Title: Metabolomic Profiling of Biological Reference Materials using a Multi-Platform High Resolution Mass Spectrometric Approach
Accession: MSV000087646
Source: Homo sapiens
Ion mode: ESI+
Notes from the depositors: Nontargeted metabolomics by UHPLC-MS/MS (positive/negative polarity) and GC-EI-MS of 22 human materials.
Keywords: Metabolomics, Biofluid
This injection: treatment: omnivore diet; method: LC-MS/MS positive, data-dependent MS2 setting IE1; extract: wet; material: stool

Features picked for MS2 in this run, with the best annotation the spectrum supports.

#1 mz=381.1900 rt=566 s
109.101 111 C8H13+ | 119.086 152 C9H11+ | 208.060 252 | 227.180 105 C17H23+ | 243.174 112 C17H23O+ | 245.190 114 C17H25O+ | 271.169 453 C18H23O2+ | 289.180 494 C18H25O3+ | 299.163 189 C19H23O3+ | 317.175 1000 C19H25O4+ | 335.184 105 C19H27O5+ | 345.170 378 C20H25O5+ | 363.180 270 C20H27O6+ | 381.189 183 C20H29O7+ (precursor)
Assignment: Ion C20H29O7+, likely [M+H]+ of C20H28O7; structure open.

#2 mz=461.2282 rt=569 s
70.065 95 C4H8N+ | 72.081 258 C4H10N+ | 86.096 160 C5H12N+ | 137.060 46 C8H9O2+ | 217.082 61 C8H13N2O5+ | 290.138 37 C16H20NO4+ | 327.122 51 C19H19O5+ | 398.196 284 C23H28NO5+ | 415.222 512 C23H31N2O5+ | 425.206 46 C24H29N2O5+ | 426.192 209 C24H28NO6+ | 443.218 552 C24H31N2O6+ | 444.200 88 C24H30NO7+ | 461.229 1000 C24H33N2O7+ (precursor)
Assignment: Ion C24H33N2O7+, likely [M+H]+ of C24H32N2O7; structure open.

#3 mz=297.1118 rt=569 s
123.046 177 | 145.065 35 C10H9O+ | 149.060 124 C9H9O2+ | 161.059 47 C10H9O2+ | 187.075 189 C12H11O2+ | 209.096 18 | 227.106 34 C15H15O2+ | 237.091 28 C16H13O2+ | 251.107 51 C17H15O2+ | 255.101 42 C16H15O3+ | 261.092 18 | 279.101 509 C18H15O3+ | 297.112 1000 C18H17O4+ (precursor)
Assignment: Ion formula C18H17O4+; adduct and structure open.

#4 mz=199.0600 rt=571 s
74.096 382 | 95.049 184 C6H7O+ | 100.076 112 | 123.044 243 C7H7O2+ | 140.047 1000 C7H8O3+• | 155.070 418 C8H11O3+ | 155.090 33 | 167.034 34 C8H7O4+ | 181.050 63 C9H9O4+ | 199.060 45 C9H11O5+ (precursor)
Assignment: [M+H]+, C9H10O5, COc1cc(C(=O)O)cc(OC)c1O, Syringic acid [level 2]

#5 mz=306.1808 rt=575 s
123.044 18 C7H7O2+ | 124.076 186 C7H10NO+ | 138.091 99 C8H12NO+ | 149.071 32 C8H9N2O+ | 164.071 36 C9H10NO2+ | 167.081 120 C8H11N2O2+ | 169.097 35 C8H13N2O2+ | 181.097 37 C9H13N2O2+ | 246.113 56 C14H16NO3+ | 260.129 55 | 261.160 17 C15H21N2O2+ | 288.122 75 | 289.154 227 C16H21N2O3+ | 306.181 1000 C16H24N3O3+ (precursor)
Assignment: Ion formula C16H24N3O3+; adduct and structure open.

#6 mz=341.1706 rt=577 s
70.065 49 C4H8N+ | 84.081 45 C5H10N+ | 86.096 38 | 126.091 152 C7H12NO+ | 137.060 43 C8H9O2+ | 180.065 789 C9H10NO3+ | 188.070 40 | 198.076 1000 C9H12NO4+ | 287.139 62 C16H19N2O3+ | 306.132 43
Assignment: Ion formula C16H25N2O6+; adduct and structure open.

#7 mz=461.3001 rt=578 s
70.065 27 C4H8N+ | 84.081 286 C5H10N+ | 86.096 250 C5H12N+ | 92.078 29 | 189.086 34 C7H13N2O4+ | 217.082 92 C8H13N2O5+ | 245.185 49 C12H25N2O3+ | 312.158 18 | 330.165 27 | 332.223 36 C20H30NO3+ | 397.287 36 | 415.295 243 C25H39N2O3+ | 418.141 17 | 461.301 1000 C26H41N2O5+ (precursor)
Assignment: Tentative composition C26H41N2O5+.

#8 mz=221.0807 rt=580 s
84.081 25 | 107.085 26 | 125.099 23 | 149.097 29 | 161.060 739 C10H9O2+ | 161.097 29 | 161.133 55 | 175.075 198 C11H11O2+ | 175.148 23 | 179.070 230 C10H11O3+ | 203.070 194 C12H11O3+ | 203.143 60 | 221.080 1000 C12H13O4+ (precursor)
Assignment: Ion formula C12H13O4+; adduct and structure open.

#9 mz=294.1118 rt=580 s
107.049 52 C7H7O+ | 130.065 1000 C9H8N+ | 200.070 69 C12H10NO2+ | 234.091 330 C16H12NO+ | 248.108 53 C17H14NO+ | 294.111 182 C18H16NO3+ (precursor)
Assignment: Ion C18H16NO3+, likely [M+H]+ of C18H15NO3; structure open.

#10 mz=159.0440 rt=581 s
103.054 332 C8H7+ | 131.049 1000 C9H7O+ | 131.118 35 | 159.044 768 C10H7O2+ (precursor)
Assignment: Ion formula C10H7O2+; adduct and structure open.
Possible structures for C10H6O2 [M+H]+ (probability): 0.21 1,2-Naphthoquinone, O=C1C=Cc2ccccc2C1=O | 0.07 1,4-Naphthoquinone, O=C1C=CC(=O)c2ccccc21 | 0.05 3-methylideneindene-1,2-dione, C=C1C(=O)C(=O)c2ccccc21 | 0.67 none of these

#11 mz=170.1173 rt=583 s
79.054 211 C6H7+ | 83.086 509 C6H11+ | 93.070 251 C7H9+ | 97.101 806 C7H13+ | 107.086 718 C8H11+ | 124.112 438 C8H14N+ | 125.096 955 C8H13O+ | 128.951 499 | 135.080 552 C9H11O+ | 142.123 349 C8H16NO+ | 146.961 390 | 152.107 308 C9H14NO+ | 153.091 209 C9H13O2+ | 170.118 1000 C9H16NO2+ (precursor)
Assignment: Ion formula C9H16NO2+; adduct and structure open.
Possible structures for C9H17NO3 [M+H-H2O]+ (probability): 0.10 9-amino-9-oxononanoic acid, NC(=O)CCCCCCCC(=O)O | 0.90 none of these

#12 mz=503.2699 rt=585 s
84.044 35 | 86.096 625 C5H12N+ | 87.044 69 C4H7O2+ | 89.060 1000 C4H9O2+ | 102.055 38 | 132.102 67 C6H14NO2+ | 133.086 647 C6H13O3+ | 177.112 144 C8H17O4+ | 231.097 117 C9H15N2O5+ | 241.082 102 C10H13N2O5+ | 245.186 182 C12H25N2O3+ | 259.092 268 C10H15N2O6+ | 354.166 60 C16H24N3O6+ | 372.178 35
Assignment: Ion C22H39N4O9+, likely [M+H]+ of C22H38N4O9; structure open.

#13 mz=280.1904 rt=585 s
85.065 34 C5H9O+ | 86.096 437 C5H12N+ | 87.100 194 | 120.081 263 C8H10N+ | 121.084 283 | 123.044 52 C7H7O2+ | 150.128 92 C10H16N+ | 166.086 39 C9H12NO2+ | 167.090 44 | 191.070 54 | 234.113 17 | 234.186 52 C15H24NO+ | 262.108 35 | 280.191 1000 C16H26NO3+ (precursor)
Assignment: Ion formula C16H26NO3+; adduct and structure open.

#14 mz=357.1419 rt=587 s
84.081 13 C5H10N+ | 140.107 13 C8H14NO+ | 163.060 134 C6H11O5+ | 186.113 21 C9H16NO3+ | 214.107 19 C10H16NO4+ | 217.071 80 C10H12NNaO3+• | 232.119 19 | 271.096 12 C16H15O4+ | 297.078 13 | 297.112 16 | 325.076 12 | 325.109 30 | 329.146 18 C16H22N2NaO4+ | 357.142 1000 C17H22N2NaO5+ (precursor)
Assignment: Ion formula C17H22N2NaO5+; adduct and structure open. Another ion of the same compound would help confirm this.

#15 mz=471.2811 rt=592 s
70.065 120 C4H8N+ | 86.096 622 C5H12N+ | 116.071 274 C5H10NO2+ | 126.091 32 | 183.149 63 C10H19N2O+ | 211.145 43 C11H19N2O2+ | 215.139 368 C10H19N2O3+ | 225.123 33 | 229.154 454 C11H21N2O3+ | 243.134 1000 C11H19N2O4+ | 267.135 31 | 306.146 43 | 340.188 31 | 356.219 132 C17H30N3O5+
Assignment: Ion C22H39N4O7+, likely [M+H]+ of C22H38N4O7; structure open.

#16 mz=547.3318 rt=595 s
87.044 92 C4H7O2+ | 89.060 1000 C4H9O2+ | 131.070 36 | 133.086 669 C6H13O3+ | 177.112 155 C8H17O4+ | 403.095 55 | 404.099 146
Assignment: Ion formula C24H51O13+; adduct and structure open.

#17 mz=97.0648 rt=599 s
53.003 30 C3HO+ | 53.039 12 C4H5+ | 55.018 54 C3H3O+ | 55.055 57 C4H7+ | 55.935 20 | 56.050 15 | 57.034 6 | 67.054 34 C5H7+ | 69.034 42 C4H5O+ | 69.070 178 C5H9+ | 79.054 126 C6H7+ | 95.049 13 | 97.065 1000 C6H9O+ (precursor)
Assignment: Ion formula C6H9O+; adduct and structure open.

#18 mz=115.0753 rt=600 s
55.055 35 C4H7+ | 69.070 1000 C5H9+ | 73.065 291 C4H9O+ | 97.065 233 C6H9O+ | 115.075 128 C6H11O2+ (precursor)
Assignment: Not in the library, but it fragments like Mevalolactone (CC1(O)CCOC(=O)C1) offset by -15.9949 = -O. (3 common, 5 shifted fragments) Ion C6H11O2+, neutral C6H10O2. Reads as one oxygen fewer (a deoxy form). The formula is firmer than the structure.

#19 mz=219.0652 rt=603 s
115.054 36 | 143.049 38 | 159.116 66 | 160.052 173 C10H8O2+• | 173.132 59 | 175.075 1000 C11H11O2+ | 183.117 39 | 191.070 57 C11H11O3+ | 191.107 32 | 201.054 364 C12H9O3+ | 201.126 51 | 219.063 243 C12H11O4+ (precursor)
Assignment: Ion C12H11O4+, likely [M+H]+ of C12H10O4; structure open.
Possible structures for C12H10O4 [M+H]+ (probability): 0.09 COc1cc(C(=O)O)cc2cccc(O)c12 | 0.03 6-hydroxy-4-methoxynaphthalene-2-carboxylic acid, COc1cc(C(=O)O)cc2ccc(O)cc12 | 0.88 none of these

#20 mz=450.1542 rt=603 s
50.017 51 | 151.039 15 C8H7O3+ | 237.090 12 C16H13O2+ | 256.098 20 C15H14NO3+ | 259.096 10 C15H15O4+ | 265.085 28 C17H13O3+ | 282.112 24 C17H16NO3+ | 297.113 17 C18H17O4+ | 308.092 14 C18H14NO4+ | 341.100 20 | 404.149 34 C24H22NO5+ | 406.164 193 C24H24NO5+ | 432.144 159 C25H22NO6+ | 450.154 1000 C25H24NO7+ (precursor)
Assignment: Ion C25H24NO7+, likely [M+H]+ of C25H23NO7; structure open.

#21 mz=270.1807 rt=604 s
170.096 113 C12H12N+ | 224.129 45 C12H18NO3+ | 224.176 47 C12H22N3O+ | 238.121 31 | 252.171 1000 C13H22N3O2+ | 270.181 420 C13H24N3O3+ (precursor)
Assignment: Ion C13H24N3O3+, likely [M+H]+ of C13H23N3O3; structure open.

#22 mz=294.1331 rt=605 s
84.081 57 C5H10N+ | 86.060 686 C4H8NO+ | 104.071 75 C4H10NO2+ | 123.044 1000 C7H7O2+ | 145.065 44 C10H9O+ | 147.044 65 C9H7O2+ | 149.060 115 C9H9O2+ | 163.075 62 C10H11O2+ | 191.070 837 C11H11O3+ | 276.124 31 | 294.134 171 C15H20NO5+ (precursor)
Assignment: Ion formula C15H20NO5+; adduct and structure open.

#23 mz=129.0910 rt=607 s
55.018 68 C3H3O+ | 55.055 592 C4H7+ | 55.935 323 | 69.070 496 C5H9+ | 71.049 37 | 83.049 43 C5H7O+ | 83.085 1000 C6H11+ | 84.044 74 | 84.081 45 | 87.080 72 C5H11O+ | 88.968 75 | 111.044 38 | 111.081 160 C7H11O+ | 129.091 85 C7H13O2+ (precursor)
Assignment: Ion C7H13O2+, likely [M+H]+ of C7H12O2; structure open. Class: Lactones.

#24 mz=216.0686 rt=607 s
91.021 102 C3H7OS+ | 126.055 1000 C6H8NO2+ | 127.063 393 | 156.048 31 | 170.118 51 | 184.043 384 C8H10NO2S+ | 216.067 296 C9H14NO3S+ (precursor)
Assignment: Tentative composition C9H14NO3S+.

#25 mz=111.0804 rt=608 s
53.039 47 C4H5+ | 55.018 162 C3H3O+ | 55.055 1000 C4H7+ | 67.054 72 C5H7+ | 69.034 38 | 69.070 167 C5H9+ | 81.070 38 | 83.049 33 | 83.085 260 C6H11+ | 88.004 45 | 91.054 73 | 93.070 185 C7H9+ | 97.010 60 | 111.080 840 C7H11O+ (precursor)
Assignment: Ion formula C7H11O+; adduct and structure open.

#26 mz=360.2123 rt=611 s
72.081 87 C4H10N+ | 84.081 33 | 86.096 275 C5H12N+ | 126.092 62 C7H12NO+ | 142.086 31 | 146.118 594 C7H16NO2+ | 187.108 1000 C8H15N2O3+ | 201.124 38 | 215.103 162 C9H15N2O4+ | 342.145 103
Assignment: Ion C16H30N3O6+, likely [M+H]+ of C16H29N3O6; structure open.

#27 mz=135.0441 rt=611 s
53.039 10 C4H5+ | 55.018 14 C3H3O+ | 67.054 26 | 79.054 107 C6H7+ | 81.070 13 | 91.054 20 C7H7+ | 93.070 74 | 95.049 24 | 105.070 14 | 107.049 135 C7H7O+ | 107.086 103 | 115.054 22 | 117.070 20 | 135.044 1000 C8H7O2+ (precursor)
Assignment: Ion formula C8H7O2+; adduct and structure open.

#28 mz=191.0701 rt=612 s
55.018 37 C3H3O+ | 107.049 381 C7H7O+ | 117.070 112 C9H9+ | 121.028 63 | 131.049 42 C9H7O+ | 133.065 45 C9H9O+ | 135.080 84 | 145.065 1000 C10H9O+ | 149.060 42 C9H9O2+ | 161.060 96 C10H9O2+ | 163.075 287 C10H11O2+ | 173.060 235 C11H9O2+ | 191.070 315 C11H11O3+ (precursor)
Assignment: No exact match. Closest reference: 4-oxo-5-phenylpentanoic acid, O=C(O)CCC(=O)Cc1ccccc1 ([M+H-H2O]+ 175.0754), shifted by +15.9949 (+O). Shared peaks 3, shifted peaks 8. Ion formula C11H11O3+. Most simply an extra oxygen (hydroxylated or oxidized form), position undetermined. The formula is firmer than the structure.

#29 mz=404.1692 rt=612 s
149.060 1000 C9H9O2+ | 177.055 83 C10H9O3+ | 193.049 57 C10H9O4+ | 205.050 285 C11H9O4+ | 238.107 243 C12H16NO4+ | 250.107 494 C13H16NO4+ | 313.107 185 C18H17O5+ | 341.101 204 C19H17O6+ | 386.159 559 C21H24NO6+ | 404.169 252 C21H26NO7+ (precursor)
Assignment: Ion formula C21H26NO7+; adduct and structure open.

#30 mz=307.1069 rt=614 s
126.091 20 | 136.076 13 | 138.091 98 | 152.070 59 C8H10NO2+ | 164.070 352 C9H10NO2+ | 170.081 24 | 182.081 144 | 188.070 17 C11H10NO2+ | 261.102 165 C17H13N2O+ | 289.155 28 | 307.107 1000 C18H15N2O3+ (precursor)
Assignment: Ion formula C18H15N2O3+; adduct and structure open.
